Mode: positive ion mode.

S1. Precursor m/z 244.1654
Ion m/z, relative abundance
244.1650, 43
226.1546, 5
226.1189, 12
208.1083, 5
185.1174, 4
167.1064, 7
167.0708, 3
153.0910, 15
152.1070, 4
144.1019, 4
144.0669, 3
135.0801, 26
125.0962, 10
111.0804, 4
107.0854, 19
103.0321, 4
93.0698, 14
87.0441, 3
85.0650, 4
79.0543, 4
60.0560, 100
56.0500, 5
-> Ion formula probably C11H22N3O3+. Estimated probability 0.64. Eluted at 0.5 min.

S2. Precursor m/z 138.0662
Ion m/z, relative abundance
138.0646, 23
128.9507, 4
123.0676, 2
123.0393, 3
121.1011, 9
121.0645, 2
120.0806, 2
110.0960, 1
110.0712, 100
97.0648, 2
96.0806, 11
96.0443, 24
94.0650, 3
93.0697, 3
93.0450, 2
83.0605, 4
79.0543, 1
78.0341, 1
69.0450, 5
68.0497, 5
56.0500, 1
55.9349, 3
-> Composition C6H8N3O+; not identified further. Estimated probability 1.00. Eluted at 0.5 min.
Ranked candidates for C6H9N3O2 [M+H-H2O]+: histidine, NC(Cc1c[nH]cn1)C(=O)O, p=33%; not listed, p=67%

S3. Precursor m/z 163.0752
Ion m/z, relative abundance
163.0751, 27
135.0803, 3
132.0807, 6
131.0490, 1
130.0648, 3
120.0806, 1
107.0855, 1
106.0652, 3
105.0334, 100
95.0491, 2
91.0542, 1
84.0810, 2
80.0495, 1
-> Composition C10H11O2+; not identified further. Estimated probability 0.98. Eluted at 0.5 min.

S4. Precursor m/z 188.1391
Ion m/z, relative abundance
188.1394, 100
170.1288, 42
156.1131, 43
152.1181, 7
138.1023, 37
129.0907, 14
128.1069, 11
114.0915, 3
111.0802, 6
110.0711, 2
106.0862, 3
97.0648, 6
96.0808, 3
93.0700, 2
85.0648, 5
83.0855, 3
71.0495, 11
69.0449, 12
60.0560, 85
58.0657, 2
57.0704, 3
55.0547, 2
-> Ion C8H18N3O2+, likely [M+H]+ of C8H17N3O2; structure open. Estimated probability 0.74. Eluted at 0.5 min.

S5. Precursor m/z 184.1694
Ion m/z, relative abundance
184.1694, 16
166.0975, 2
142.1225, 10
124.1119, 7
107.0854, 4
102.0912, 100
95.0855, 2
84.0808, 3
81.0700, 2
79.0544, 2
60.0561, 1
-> Ion C11H22NO+, likely [M+H]+ of C11H21NO; structure open. Estimated probability 0.70. Eluted at 0.5 min.
Ranked candidates for C11H23NO2 [M+H-H2O]+: 4-Hydroxy-1-(2-hydroxyethyl)-2,2,6,6-tetramethylpiperidine, CC1(C)CC(O)CC(C)(C)N1CCO, p=13%; not listed, p=87%

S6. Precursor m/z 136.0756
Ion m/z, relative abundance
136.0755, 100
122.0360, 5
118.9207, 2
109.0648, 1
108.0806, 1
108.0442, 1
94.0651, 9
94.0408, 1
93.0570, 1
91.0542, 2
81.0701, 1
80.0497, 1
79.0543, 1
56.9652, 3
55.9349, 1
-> Composition C8H10NO+; not identified further. Estimated probability 0.98. Eluted at 0.5 min.

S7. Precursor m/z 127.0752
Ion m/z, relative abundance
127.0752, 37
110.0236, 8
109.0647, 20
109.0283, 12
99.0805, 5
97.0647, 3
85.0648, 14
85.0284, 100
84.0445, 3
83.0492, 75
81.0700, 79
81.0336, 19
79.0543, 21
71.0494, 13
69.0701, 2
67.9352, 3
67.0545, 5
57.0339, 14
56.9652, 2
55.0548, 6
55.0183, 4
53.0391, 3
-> Ion C7H11O2+, likely [M+H]+ of C7H10O2; structure open. Estimated probability 0.78. Eluted at 0.5 min.
Ranked candidates for C7H10O2 [M+H]+: 2-oxohept-3-enal, CCCC=CC(=O)C=O, p=8%; 5-propylfuran-3-one, CCCC1=CC(=O)CO1, p=6%; 2-propylbut-2-enedial, CCCC(C=O)=CC=O, p=4%; 4-oxohept-2-enal, CCCC(=O)C=CC=O, p=4%; not listed, p=78%

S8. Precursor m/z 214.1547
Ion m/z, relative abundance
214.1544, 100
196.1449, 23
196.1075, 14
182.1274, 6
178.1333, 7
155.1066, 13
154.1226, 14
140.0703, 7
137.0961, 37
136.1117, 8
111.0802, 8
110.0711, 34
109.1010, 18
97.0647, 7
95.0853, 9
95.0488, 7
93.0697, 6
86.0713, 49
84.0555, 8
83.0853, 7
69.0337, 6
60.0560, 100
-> Composition C10H20N3O2+; not identified further. Estimated probability 0.92. Eluted at 0.5 min.

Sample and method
Source given for the study: environmental samples
Mass spectrometer: Q Exactive
Study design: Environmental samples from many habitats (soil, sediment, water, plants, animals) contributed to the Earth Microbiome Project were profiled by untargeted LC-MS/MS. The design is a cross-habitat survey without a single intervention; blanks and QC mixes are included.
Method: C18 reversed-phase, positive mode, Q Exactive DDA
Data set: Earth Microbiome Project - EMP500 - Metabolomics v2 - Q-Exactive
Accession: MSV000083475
